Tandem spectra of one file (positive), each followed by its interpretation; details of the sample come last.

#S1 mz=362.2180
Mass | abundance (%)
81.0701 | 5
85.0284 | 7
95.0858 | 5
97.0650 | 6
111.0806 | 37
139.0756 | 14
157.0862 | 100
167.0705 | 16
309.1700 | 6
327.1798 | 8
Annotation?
Likely formula C17H28O7 ([M+NH4]+, ion C17H32NO7+). (p = 0.92). tR 222 s.
Peak assignments: 81.0701 C6H9+; 85.0284 C4H5O2+; 95.0858 C7H11+; 97.0650 C6H9O+; 111.0806 C7H11O+; 139.0756 C8H11O2+; 157.0862 C8H13O3+; 167.0705 C9H11O3+; 309.1700 C17H25O5+ (loss of 2 H2O + NH3); 327.1798 C17H27O6+ (loss of H2O + NH3)
Ranked candidates for C17H28O7 [M+NH4]+: Monic acid A, CC(=CC(=O)O)CC1OCC(CC2OC2C(C)C(C)O)C(O)C1O (28%); not listed (72%)

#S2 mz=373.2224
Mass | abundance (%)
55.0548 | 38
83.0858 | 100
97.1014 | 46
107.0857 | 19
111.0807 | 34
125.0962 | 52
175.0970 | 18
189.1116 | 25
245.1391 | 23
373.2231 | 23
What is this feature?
Ion formula probably C19H33O7+. (p = 0.88). tR 218 s.
Peak assignments: 55.0548 C4H7+; 83.0858 C6H11+; 97.1014 C7H13+; 107.0857 C8H11+; 111.0807 C7H11O+; 125.0962 C8H13O+; 175.0970 C8H15O4+; 189.1116 C9H17O4+; 245.1391 C12H21O5+; 373.2231 precursor

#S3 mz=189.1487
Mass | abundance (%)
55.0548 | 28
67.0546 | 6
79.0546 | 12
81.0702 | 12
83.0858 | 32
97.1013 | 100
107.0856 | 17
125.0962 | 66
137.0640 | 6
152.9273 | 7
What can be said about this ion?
Likely formula C10H20O3 ([M+H]+, ion C10H21O3+). (p = 0.95). tR 224 s.
Peak assignments: 55.0548 C4H7+; 67.0546 C5H7+; 79.0546 C6H7+; 81.0702 C6H9+; 83.0858 C6H11+; 97.1013 C7H13+ (loss of C3H8O3); 107.0856 C8H11+ (loss of C2H10O3); 125.0962 C8H13O+ (loss of C2H8O2)

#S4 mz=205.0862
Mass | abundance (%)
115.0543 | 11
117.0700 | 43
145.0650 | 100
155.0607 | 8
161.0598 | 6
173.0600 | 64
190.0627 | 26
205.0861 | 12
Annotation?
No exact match. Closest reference: Sinapyl alcohol, COc1cc(C=CCO)cc(OC)c1O ([M+H-H2O]+ 193.0859), shifted by +12.0000 (+C). (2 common, 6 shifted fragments) Ion formula C12H13O3+. The scaffold is a hypothesis. tR 205 s.
Peak assignments: 115.0543 C9H7+ (loss of C3H6O3); 117.0700 C9H9+ (loss of C3H4O3); 145.0650 C10H9O+ (loss of C2H4O2); 161.0598 C10H9O2+ (loss of C2H4O); 173.0600 C11H9O2+ (loss of CH4O); 205.0861 precursor

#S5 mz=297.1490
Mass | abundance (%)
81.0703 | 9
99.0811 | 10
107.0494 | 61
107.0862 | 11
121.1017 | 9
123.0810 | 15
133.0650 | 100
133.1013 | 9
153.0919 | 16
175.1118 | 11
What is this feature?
Ion formula C19H21O3+; adduct and structure open. (p = 1.00). tR 211 s.
Peak assignments: 81.0703 C6H9+; 99.0811 C6H11O+; 107.0494 C7H7O+; 107.0862 C8H11+; 121.1017 C9H13+; 123.0810 C8H11O+; 133.0650 C9H9O+; 133.1013 C10H13+; 153.0919 C9H13O2+; 175.1118 C12H15O+

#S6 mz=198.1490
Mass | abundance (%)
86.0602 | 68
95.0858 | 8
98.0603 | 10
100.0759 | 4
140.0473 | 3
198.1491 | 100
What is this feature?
Ion formula C11H20NO2+; adduct and structure open. Class: Pyrrolidines. (p = 1.00). tR 209 s.
Peak assignments: 86.0602 C4H8NO+; 95.0858 C7H11+; 98.0603 C5H8NO+; 100.0759 C5H10NO+ (loss of C6H10O); 198.1491 precursor

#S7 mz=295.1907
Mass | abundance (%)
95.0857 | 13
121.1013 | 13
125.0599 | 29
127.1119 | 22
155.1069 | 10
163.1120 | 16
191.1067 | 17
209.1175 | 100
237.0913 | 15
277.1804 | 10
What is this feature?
Likely formula C17H26O4 ([M+H]+, ion C17H27O4+). (p = 0.87). tR 208 s.
Peak assignments: 95.0857 C7H11+; 121.1013 C9H13+; 125.0599 C7H9O2+; 127.1119 C8H15O+; 155.1069 C9H15O2+; 163.1120 C11H15O+; 191.1067 C12H15O2+; 209.1175 C12H17O3+ (loss of C5H10O); 277.1804 C17H25O3+ (loss of H2O)

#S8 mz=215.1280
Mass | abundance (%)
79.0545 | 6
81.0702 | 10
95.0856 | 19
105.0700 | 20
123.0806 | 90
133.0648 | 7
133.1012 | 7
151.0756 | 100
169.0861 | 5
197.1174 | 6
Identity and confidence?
Ion formula C11H19O4+; adduct and structure open. Class: Fatty Acyls. (p = 1.00). tR 214 s.
Peak assignments: 79.0545 C6H7+; 81.0702 C6H9+; 95.0856 C7H11+; 105.0700 C8H9+; 123.0806 C8H11O+ (loss of C3H8O3); 133.0648 C9H9O+ (loss of C2H10O3); 133.1012 C10H13+ (loss of CH6O4); 151.0756 C9H11O2+ (loss of C2H8O2); 169.0861 C9H13O3+ (loss of C2H6O); 197.1174 C11H17O3+ (loss of H2O)

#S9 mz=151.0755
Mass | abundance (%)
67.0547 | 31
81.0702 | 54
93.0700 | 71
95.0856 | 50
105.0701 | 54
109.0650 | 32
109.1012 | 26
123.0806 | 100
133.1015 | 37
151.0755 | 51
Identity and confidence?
Ion formula C9H11O2+; adduct and structure open. (p = 1.00). tR 202 s.
Peak assignments: 67.0547 C5H7+ (loss of C4H4O2); 81.0702 C6H9+ (loss of C3H2O2); 93.0700 C7H9+ (loss of C2H2O2); 95.0856 C7H11+ (loss of C2O2); 105.0701 C8H9+ (loss of CH2O2); 109.0650 C7H9O+ (loss of C2H2O); 123.0806 C8H11O+ (loss of CO); 151.0755 precursor

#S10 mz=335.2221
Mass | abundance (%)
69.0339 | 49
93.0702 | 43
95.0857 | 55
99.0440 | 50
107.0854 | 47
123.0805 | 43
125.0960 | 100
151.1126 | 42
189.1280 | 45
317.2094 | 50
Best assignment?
Ion formula C20H31O4+; adduct and structure open. (p = 0.99). tR 208 s.
Peak assignments: 69.0339 C4H5O+; 93.0702 C7H9+; 95.0857 C7H11+; 99.0440 C5H7O2+; 107.0854 C8H11+; 123.0805 C8H11O+; 125.0960 C8H13O+; 151.1126 C10H15O+; 189.1280 C13H17O+

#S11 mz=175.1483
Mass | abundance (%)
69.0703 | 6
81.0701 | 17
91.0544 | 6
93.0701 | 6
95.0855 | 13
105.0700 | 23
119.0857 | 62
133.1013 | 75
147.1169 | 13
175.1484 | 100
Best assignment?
Ion formula C13H19+; adduct and structure open. (p = 1.00). tR 216 s.
Peak assignments: 69.0703 C5H9+; 81.0701 C6H9+ (loss of C7H10); 91.0544 C7H7+ (loss of C6H12); 93.0701 C7H9+ (loss of C6H10); 95.0855 C7H11+ (loss of C6H8); 105.0700 C8H9+ (loss of C5H10); 119.0857 C9H11+ (loss of C4H8); 133.1013 C10H13+ (loss of C3H6); 147.1169 C11H15+ (loss of C2H4); 175.1484 precursor
Ranked candidates for C13H20O [M+H-H2O]+: 2,5,5-trimethyl-1,3,6,7-tetrahydronaphthalen-2-ol, CC1(O)CC=C2C(=CCCC2(C)C)C1 (12%); CC1=CC2=CC(O)CC(C)(C)C2CC1 (in silico) (3%); not listed (85%)

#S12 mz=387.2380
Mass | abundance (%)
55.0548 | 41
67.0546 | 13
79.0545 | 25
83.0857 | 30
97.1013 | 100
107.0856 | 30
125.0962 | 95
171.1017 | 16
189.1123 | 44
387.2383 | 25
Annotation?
Ion formula C20H35O7+; adduct and structure open. (p = 1.00). tR 229 s.
Peak assignments: 55.0548 C4H7+; 67.0546 C5H7+; 79.0545 C6H7+; 83.0857 C6H11+; 97.1013 C7H13+; 107.0856 C8H11+; 125.0962 C8H13O+; 171.1017 C9H15O3+; 189.1123 C9H17O4+; 387.2383 precursor

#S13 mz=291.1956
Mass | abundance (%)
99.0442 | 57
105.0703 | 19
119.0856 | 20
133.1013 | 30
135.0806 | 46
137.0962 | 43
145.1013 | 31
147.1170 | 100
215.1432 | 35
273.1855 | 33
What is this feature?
Level 3: related to the [M+H]+ ion of androstanedione, CC12CCC3C(CCC4CC(=O)CCC43C)C1CCC2=O, with +O -CH2 (+1.9793 Da). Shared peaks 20, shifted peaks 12. That gives C18H26O3 ([M+H]+). The scaffold is a hypothesis. tR 200 s.
Peak assignments: 99.0442 C5H7O2+; 105.0703 C8H9+; 119.0856 C9H11+; 133.1013 C10H13+; 135.0806 C9H11O+; 137.0962 C9H13O+; 145.1013 C11H13+; 147.1170 C11H15+; 215.1432 C15H19O+ (loss of C3H8O2); 273.1855 C18H25O2+ (loss of H2O)

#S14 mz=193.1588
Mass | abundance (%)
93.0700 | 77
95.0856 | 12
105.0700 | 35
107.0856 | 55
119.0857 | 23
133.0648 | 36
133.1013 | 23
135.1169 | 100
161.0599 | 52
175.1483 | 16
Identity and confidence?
Ion formula C13H21O+; adduct and structure open. (p = 1.00). tR 233 s.
Peak assignments: 93.0700 C7H9+; 95.0856 C7H11+ (loss of C6H10O); 105.0700 C8H9+ (loss of C5H12O); 107.0856 C8H11+ (loss of C5H10O); 119.0857 C9H11+ (loss of C4H10O); 133.1013 C10H13+ (loss of C3H8O); 135.1169 C10H15+ (loss of C3H6O); 175.1483 C13H19+ (loss of H2O)

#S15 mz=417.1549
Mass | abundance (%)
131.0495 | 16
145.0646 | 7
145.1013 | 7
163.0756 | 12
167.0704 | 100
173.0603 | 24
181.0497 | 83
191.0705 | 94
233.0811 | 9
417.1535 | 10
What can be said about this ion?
Ion formula C22H25O8+; adduct and structure open. Class: Furanoid lignans. (p = 1.00). tR 212 s.
Peak assignments: 131.0495 C9H7O+; 145.0646 C10H9O+; 145.1013 C11H13+; 163.0756 C10H11O2+; 167.0704 C9H11O3+; 173.0603 C11H9O2+; 181.0497 C9H9O4+; 191.0705 C11H11O3+; 233.0811 C13H13O4+; 417.1535 precursor

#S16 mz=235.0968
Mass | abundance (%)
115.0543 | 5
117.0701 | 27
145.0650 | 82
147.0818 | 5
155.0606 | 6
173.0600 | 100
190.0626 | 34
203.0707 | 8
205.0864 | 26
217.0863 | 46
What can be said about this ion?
Likely formula C13H14O4 ([M+H]+, ion C13H15O4+). (p = 0.75). tR 206 s.
Peak assignments: 115.0543 C9H7+; 117.0701 C9H9+; 145.0650 C10H9O+ (loss of C3H6O3); 173.0600 C11H9O2+ (loss of C2H6O2); 190.0626 C11H10O3+•; 203.0707 C12H11O3+ (loss of CH4O); 205.0864 C12H13O3+ (loss of CH2O); 217.0863 C13H13O3+ (loss of H2O)

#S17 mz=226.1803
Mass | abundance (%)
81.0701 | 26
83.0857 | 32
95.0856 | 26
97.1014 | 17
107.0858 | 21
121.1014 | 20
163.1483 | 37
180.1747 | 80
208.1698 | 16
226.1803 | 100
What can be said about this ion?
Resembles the [M+H-H2O]+ spectrum of FA 13:1;O2 (m/z 227.1642); the precursor differs by +HN -O. (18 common, 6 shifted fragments) That gives C13H24NO2+. Likely change: O replaced by NH (such as acid to amide). Treat the relationship as a lead only. tR 228 s.
Peak assignments: 81.0701 C6H9+; 83.0857 C6H11+; 95.0856 C7H11+; 97.1014 C7H13+; 107.0858 C8H11+; 121.1014 C9H13+; 163.1483 C12H19+ (loss of CH5NO2); 180.1747 C12H22N+ (loss of CH2O2); 226.1803 precursor

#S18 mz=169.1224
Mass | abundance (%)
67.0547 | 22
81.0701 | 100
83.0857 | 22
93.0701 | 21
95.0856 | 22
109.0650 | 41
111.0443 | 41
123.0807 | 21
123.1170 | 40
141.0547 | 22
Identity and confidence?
Ion formula C10H17O2+; adduct and structure open. (p = 1.00). tR 203 s.
Peak assignments: 67.0547 C5H7+; 81.0701 C6H9+ (loss of C4H8O2); 83.0857 C6H11+ (loss of C4H6O2); 93.0701 C7H9+ (loss of C3H8O2); 95.0856 C7H11+ (loss of C3H6O2); 109.0650 C7H9O+ (loss of C3H8O); 111.0443 C6H7O2+ (loss of C4H10); 123.0807 C8H11O+ (loss of C2H6O); 123.1170 C9H15+ (loss of CH2O2)

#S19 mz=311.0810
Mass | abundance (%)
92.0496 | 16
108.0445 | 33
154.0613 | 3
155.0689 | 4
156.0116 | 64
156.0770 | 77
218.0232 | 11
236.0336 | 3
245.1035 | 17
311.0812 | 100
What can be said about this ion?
[M+H]+, C12H14N4O4S, COc1cc(NS(=O)(=O)c2ccc(N)cc2)nc(OC)n1, Sulfadimethoxine [level 2] The isomer Sulfadoxine (COc1ncnc(NS(=O)(=O)c2ccc(N)cc2)c1OC) fits about as well. Compound class: Benzenoids > Benzene and substituted derivatives. tR 200 s.
Peak assignments: 92.0496 C6H6N+; 108.0445 C6H6NO+; 154.0613 C6H8N3O2+; 156.0116 C6H6NO2S+; 156.0770 C6H10N3O2+; 218.0232 C6H8N3O4S+ (loss of C6H7N); 245.1035 C12H13N4O2+ (loss of H2O2S); 311.0812 precursor

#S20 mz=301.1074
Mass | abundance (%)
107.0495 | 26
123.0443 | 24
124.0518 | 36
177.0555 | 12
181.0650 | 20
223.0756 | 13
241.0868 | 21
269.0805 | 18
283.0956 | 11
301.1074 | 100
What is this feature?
Likely formula C17H16O5 ([M+H]+, ion C17H17O5+). Class: Stilbenes. (p = 0.74). tR 208 s.
Peak assignments: 107.0495 C7H7O+; 123.0443 C7H7O2+; 124.0518 C7H8O2+•; 177.0555 C10H9O3+; 181.0650 C13H9O+; 223.0756 C15H11O2+ (loss of C2H6O3); 241.0868 C15H13O3+ (loss of C2H4O2); 269.0805 C16H13O4+ (loss of CH4O); 301.1074 precursor

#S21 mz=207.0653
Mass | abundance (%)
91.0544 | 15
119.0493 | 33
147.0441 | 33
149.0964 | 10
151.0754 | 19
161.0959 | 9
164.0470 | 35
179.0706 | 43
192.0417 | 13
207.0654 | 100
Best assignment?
Ion formula C11H11O4+; adduct and structure open. (p = 1.00). tR 201 s.
Peak assignments: 91.0544 C7H7+; 119.0493 C8H7O+ (loss of C3H4O3); 147.0441 C9H7O2+ (loss of C2H4O2); 151.0754 C9H11O2+ (loss of C2O2); 164.0470 C9H8O3+•; 179.0706 C10H11O3+ (loss of CO); 192.0417 C10H8O4+•; 207.0654 precursor

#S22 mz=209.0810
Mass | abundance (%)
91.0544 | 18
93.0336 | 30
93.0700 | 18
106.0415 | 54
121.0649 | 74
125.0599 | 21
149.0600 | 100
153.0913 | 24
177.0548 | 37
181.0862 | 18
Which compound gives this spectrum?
Ion formula C11H13O4+; adduct and structure open. (p = 1.00). tR 217 s.
Peak assignments: 91.0544 C7H7+; 93.0336 C6H5O+; 93.0700 C7H9+; 106.0415 C7H6O+•; 121.0649 C8H9O+ (loss of C3H4O3); 125.0599 C7H9O2+ (loss of C4H4O2); 149.0600 C9H9O2+ (loss of C2H4O2); 153.0913 C9H13O2+ (loss of C2O2); 177.0548 C10H9O3+ (loss of CH4O); 181.0862 C10H13O3+ (loss of CO)

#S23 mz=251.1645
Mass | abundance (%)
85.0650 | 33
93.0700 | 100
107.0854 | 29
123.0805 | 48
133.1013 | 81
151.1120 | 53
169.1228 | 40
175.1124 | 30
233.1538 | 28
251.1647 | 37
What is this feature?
Ion formula C15H23O3+; adduct and structure open. (p = 1.00). tR 222 s.
Peak assignments: 85.0650 C5H9O+; 93.0700 C7H9+; 107.0854 C8H11+; 123.0805 C8H11O+; 133.1013 C10H13+; 151.1120 C10H15O+; 169.1228 C10H17O2+ (loss of C5H6O); 175.1124 C12H15O+ (loss of C3H8O2); 233.1538 C15H21O2+ (loss of H2O); 251.1647 precursor

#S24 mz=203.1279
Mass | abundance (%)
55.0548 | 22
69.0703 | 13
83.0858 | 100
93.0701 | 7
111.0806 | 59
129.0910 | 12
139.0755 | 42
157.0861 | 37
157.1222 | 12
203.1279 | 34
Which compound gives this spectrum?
Ion formula C10H19O4+; adduct and structure open. Class: Fatty Acyls. (p = 1.00). tR 218 s.
Peak assignments: 55.0548 C4H7+; 69.0703 C5H9+; 83.0858 C6H11+; 93.0701 C7H9+; 111.0806 C7H11O+ (loss of C3H8O3); 129.0910 C7H13O2+ (loss of C3H6O2); 139.0755 C8H11O2+ (loss of C2H8O2); 157.0861 C8H13O3+ (loss of C2H6O); 157.1222 C9H17O2+ (loss of CH2O2); 203.1279 precursor

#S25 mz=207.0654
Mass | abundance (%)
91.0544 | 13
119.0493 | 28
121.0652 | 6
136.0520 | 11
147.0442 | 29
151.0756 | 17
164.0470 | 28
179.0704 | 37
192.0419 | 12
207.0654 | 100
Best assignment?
Likely formula C11H10O4 ([M+H]+, ion C11H11O4+). (p = 0.95). tR 222 s.
Peak assignments: 91.0544 C7H7+; 119.0493 C8H7O+ (loss of C3H4O3); 121.0652 C8H9O+ (loss of C3H2O3); 136.0520 C8H8O2+•; 147.0442 C9H7O2+ (loss of C2H4O2); 151.0756 C9H11O2+ (loss of C2O2); 164.0470 C9H8O3+•; 179.0704 C10H11O3+ (loss of CO); 192.0419 C10H8O4+•; 207.0654 precursor

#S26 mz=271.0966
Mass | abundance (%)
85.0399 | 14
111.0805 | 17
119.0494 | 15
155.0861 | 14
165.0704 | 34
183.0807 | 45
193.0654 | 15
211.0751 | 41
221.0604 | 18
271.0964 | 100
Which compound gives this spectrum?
Likely formula C16H14O4 ([M+H]+, ion C16H15O4+). Class: Stilbenes. (p = 0.90). tR 200 s.
Peak assignments: 119.0494 C8H7O+; 155.0861 C12H11+; 165.0704 C13H9+; 183.0807 C13H11O+ (loss of C3H4O3); 193.0654 C14H9O+ (loss of C2H6O3); 211.0751 C14H11O2+ (loss of C2H4O2); 221.0604 C15H9O2+ (loss of CH6O2); 271.0964 precursor
Ranked candidates for C16H14O4 [M+H]+: COc1cc(C=Cc2ccc(O)c(C=O)c2)ccc1O (12%); COc1cc(C=Cc2ccc(O)cc2)cc(C=O)c1O (in silico) (5%); not listed (83%)

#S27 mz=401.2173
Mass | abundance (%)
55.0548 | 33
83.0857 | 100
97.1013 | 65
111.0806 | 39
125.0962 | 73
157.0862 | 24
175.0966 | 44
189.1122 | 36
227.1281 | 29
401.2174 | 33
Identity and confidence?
Ion formula probably C20H33O8+. (p = 0.70). tR 227 s.
Peak assignments: 55.0548 C4H7+; 83.0857 C6H11+; 97.1013 C7H13+; 111.0806 C7H11O+; 125.0962 C8H13O+; 157.0862 C8H13O3+; 175.0966 C8H15O4+; 189.1122 C9H17O4+; 227.1281 C12H19O4+; 401.2174 precursor

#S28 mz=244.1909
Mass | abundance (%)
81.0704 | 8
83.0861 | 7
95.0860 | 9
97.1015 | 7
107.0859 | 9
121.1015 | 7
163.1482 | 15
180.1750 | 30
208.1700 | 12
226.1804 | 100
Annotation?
Likely formula C13H25NO3 ([M+H]+, ion C13H26NO3+). Class: Fatty Acyls. (p = 0.98). tR 229 s.
Peak assignments: 81.0704 C6H9+; 83.0861 C6H11+; 95.0860 C7H11+; 97.1015 C7H13+; 107.0859 C8H11+; 121.1015 C9H13+; 163.1482 C12H19+ (loss of CH7NO3); 180.1750 C12H22N+ (loss of CH2O2 + H2O); 208.1700 C13H22NO+ (loss of 2 H2O); 226.1804 C13H24NO2+ (loss of H2O)
Ranked candidates for C13H25NO3 [M+H]+: 13-amino-13-oxotridecanoic acid, NC(=O)CCCCCCCCCCCC(=O)O (in silico) (21%); not listed (79%)

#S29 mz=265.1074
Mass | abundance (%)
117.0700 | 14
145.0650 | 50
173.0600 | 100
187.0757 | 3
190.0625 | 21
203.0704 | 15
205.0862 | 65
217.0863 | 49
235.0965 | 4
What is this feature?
Ion formula C14H17O5+; adduct and structure open. (p = 1.00). tR 205 s.
Peak assignments: 117.0700 C9H9+; 145.0650 C10H9O+; 173.0600 C11H9O2+ (loss of C3H8O3); 190.0625 C11H10O3+•; 203.0704 C12H11O3+ (loss of C2H6O2); 205.0862 C12H13O3+ (loss of C2H4O2); 217.0863 C13H13O3+ (loss of CH4O2); 235.0965 C13H15O4+ (loss of CH2O)

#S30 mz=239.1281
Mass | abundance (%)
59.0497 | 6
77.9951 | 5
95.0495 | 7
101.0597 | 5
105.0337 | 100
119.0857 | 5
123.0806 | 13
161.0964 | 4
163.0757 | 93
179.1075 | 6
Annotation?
Likely formula C13H18O4 ([M+H]+, ion C13H19O4+). Class: Benzene and substituted derivatives. (p = 0.94). tR 221 s.
Peak assignments: 59.0497 C3H7O+; 95.0495 C6H7O+; 101.0597 C5H9O2+; 105.0337 C7H5O+; 119.0857 C9H11+; 123.0806 C8H11O+; 161.0964 C11H13O+ (loss of C2H6O3); 163.0757 C10H11O2+ (loss of C3H8O2); 179.1075 C11H15O2+ (loss of C2H4O2)

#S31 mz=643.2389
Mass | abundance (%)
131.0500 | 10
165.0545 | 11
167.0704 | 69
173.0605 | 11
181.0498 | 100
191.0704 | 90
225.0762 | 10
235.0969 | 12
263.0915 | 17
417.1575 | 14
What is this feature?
C33H38O13, [M+H]+: HDPP-syringaresinol or an isomer (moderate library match). COc1cc(C2OCC3C(c4cc(OC)c(OC(CO)C(=O)c5cc(OC)c(O)c(OC)c5)c(OC)c4)OCC23)cc(OC)c1O. tR 224 s.
Peak assignments: 131.0500 C9H7O+; 165.0545 C9H9O3+; 167.0704 C9H11O3+; 173.0605 C11H9O2+; 181.0498 C9H9O4+; 191.0704 C11H11O3+; 225.0762 C11H13O5+; 235.0969 C13H15O4+; 263.0915 C14H15O5+

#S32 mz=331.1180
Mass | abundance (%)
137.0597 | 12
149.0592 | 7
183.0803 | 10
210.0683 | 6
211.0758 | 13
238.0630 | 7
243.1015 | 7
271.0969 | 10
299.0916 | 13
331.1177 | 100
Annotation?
Ion formula probably C18H19O6+. (p = 0.86). tR 215 s.
Peak assignments: 137.0597 C8H9O2+; 149.0592 C9H9O2+; 183.0803 C13H11O+; 210.0683 C14H10O2+•; 211.0758 C14H11O2+; 238.0630 C15H10O3+•; 243.1015 C15H15O3+ (loss of C3H4O3); 271.0969 C16H15O4+ (loss of C2H4O2); 299.0916 C17H15O5+ (loss of CH4O); 331.1177 precursor
Ranked candidates for C18H18O6 [M+H]+: COc1c2c(c(C=O)c3c(COC(C)=O)coc13)C(C)C(O)C=C2 (14%); COc1cc(O)c2c(O)c3c(cc2c1)CC(C)(OC(C)=O)CC3=O (5%); COc1c2c(c(C=O)c3c(COC(C)=O)coc13)C(CO)CC=C2 (in silico) (3%); COc1cccc2c(O)c3c(c(O)c12)CC(COC(C)=O)CC3=O (3%); not listed (75%)

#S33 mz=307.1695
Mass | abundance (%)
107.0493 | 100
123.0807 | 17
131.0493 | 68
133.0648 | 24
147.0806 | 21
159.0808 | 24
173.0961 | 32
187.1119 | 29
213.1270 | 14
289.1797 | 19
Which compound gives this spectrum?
Ion formula C21H23O2+; adduct and structure open. (p = 0.98). tR 203 s.
Peak assignments: 107.0493 C7H7O+; 123.0807 C8H11O+; 131.0493 C9H7O+; 133.0648 C9H9O+; 147.0806 C10H11O+; 159.0808 C11H11O+; 173.0961 C12H13O+; 187.1119 C13H15O+; 213.1270 C15H17O+ (loss of C6H6O)

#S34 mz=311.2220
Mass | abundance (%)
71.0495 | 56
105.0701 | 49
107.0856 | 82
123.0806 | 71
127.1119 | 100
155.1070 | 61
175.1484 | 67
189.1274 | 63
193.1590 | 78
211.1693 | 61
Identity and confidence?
Ion formula C18H31O4+; adduct and structure open. (p = 1.00). tR 204 s.
Peak assignments: 71.0495 C4H7O+; 105.0701 C8H9+; 107.0856 C8H11+; 123.0806 C8H11O+; 127.1119 C8H15O+; 155.1070 C9H15O2+; 175.1484 C13H19+; 193.1590 C13H21O+; 211.1693 C13H23O2+

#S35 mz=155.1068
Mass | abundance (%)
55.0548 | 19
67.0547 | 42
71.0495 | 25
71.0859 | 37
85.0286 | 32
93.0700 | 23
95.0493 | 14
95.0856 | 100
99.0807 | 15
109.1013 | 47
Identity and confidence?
Ion formula C9H15O2+; adduct and structure open. (p = 1.00). tR 213 s.
Peak assignments: 55.0548 C4H7+; 67.0547 C5H7+ (loss of C4H8O2); 71.0495 C4H7O+ (loss of C5H8O); 71.0859 C5H11+ (loss of C4H4O2); 85.0286 C4H5O2+ (loss of C5H10); 93.0700 C7H9+ (loss of C2H6O2); 95.0493 C6H7O+ (loss of C3H8O); 95.0856 C7H11+ (loss of C2H4O2); 99.0807 C6H11O+ (loss of C3H4O); 109.1013 C8H13+ (loss of CH2O2)
Ranked candidates: 5-pentyl-3H-furan-2-one, CCCCCC1=CCC(=O)O1 as [M+H]+ (10%); 4-oxononanoic acid, CCCCCC(=O)CCC(=O)O as [M+H-H2O]+ (6%); not listed (84%)

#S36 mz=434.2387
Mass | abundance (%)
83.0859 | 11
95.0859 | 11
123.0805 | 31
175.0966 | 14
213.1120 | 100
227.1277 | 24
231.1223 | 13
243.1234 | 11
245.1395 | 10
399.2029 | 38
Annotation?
Likely formula C20H32O9 ([M+NH4]+, ion C20H36NO9+). (p = 0.93). tR 217 s.
Peak assignments: 83.0859 C6H11+; 95.0859 C7H11+; 123.0805 C8H11O+; 175.0966 C8H15O4+; 213.1120 C11H17O4+; 227.1277 C12H19O4+; 231.1223 C11H19O5+; 243.1234 C12H19O5+; 245.1395 C12H21O5+; 399.2029 C20H31O8+ (loss of H2O + NH3)

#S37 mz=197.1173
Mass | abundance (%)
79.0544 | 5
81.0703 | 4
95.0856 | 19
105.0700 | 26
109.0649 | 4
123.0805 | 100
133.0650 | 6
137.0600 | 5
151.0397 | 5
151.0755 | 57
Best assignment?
Ion formula C11H17O3+; adduct and structure open. (p = 1.00). tR 201 s.
Peak assignments: 79.0544 C6H7+; 95.0856 C7H11+; 105.0700 C8H9+ (loss of C3H8O3); 123.0805 C8H11O+ (loss of C3H6O2); 133.0650 C9H9O+ (loss of C2H8O2); 137.0600 C8H9O2+ (loss of C3H8O); 151.0755 C9H11O2+ (loss of C2H6O)

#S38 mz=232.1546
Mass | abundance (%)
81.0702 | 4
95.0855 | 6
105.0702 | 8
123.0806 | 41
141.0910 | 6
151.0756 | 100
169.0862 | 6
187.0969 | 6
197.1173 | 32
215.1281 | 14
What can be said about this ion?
Ion formula C11H22NO4+; adduct and structure open. (p = 1.00). tR 214 s.
Peak assignments: 81.0702 C6H9+; 95.0855 C7H11+; 105.0702 C8H9+; 123.0806 C8H11O+; 141.0910 C8H13O2+ (loss of C3H9NO2); 151.0756 C9H11O2+ (loss of C2H11NO2); 169.0862 C9H13O3+ (loss of C2H9NO); 187.0969 C9H15O4+ (loss of C2H7N); 197.1173 C11H17O3+ (loss of H2O + NH3); 215.1281 C11H19O4+ (loss of NH3)

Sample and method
Organism: Homo sapiens
MS platform: Q Exactive
Material: skin swab
Title: Pharm vs Control Skin study
Accession: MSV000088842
